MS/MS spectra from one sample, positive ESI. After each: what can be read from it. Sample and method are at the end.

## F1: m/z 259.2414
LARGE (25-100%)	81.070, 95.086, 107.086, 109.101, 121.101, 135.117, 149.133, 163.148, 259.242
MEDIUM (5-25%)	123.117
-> Composition C19H31+; not identified further. Confidence 1.00. Elutes at 443 s.

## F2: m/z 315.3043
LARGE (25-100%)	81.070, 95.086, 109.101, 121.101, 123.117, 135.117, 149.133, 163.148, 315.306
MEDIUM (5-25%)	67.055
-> Fragments: 95.086 C7H11+, 81.070 C6H9+. Composition C23H39+; not identified further. Confidence 0.99. Elutes at 443 s.

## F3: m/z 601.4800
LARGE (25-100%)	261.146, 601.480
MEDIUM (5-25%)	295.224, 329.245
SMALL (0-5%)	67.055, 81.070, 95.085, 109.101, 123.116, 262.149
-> Composition C36H66NaO5+; not identified further. This ion alone may not settle the call. Confidence 0.95. Elutes at 444 s.

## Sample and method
Organism or sample type: Homo sapiens
Instrument: Q Exactive
Method: C18 positive ESI, Q Exactive
Extract: ethanol-water (9:1)
Clinical group: healthy
Material: feces
Data set: Amerindians UrbanizationGradient
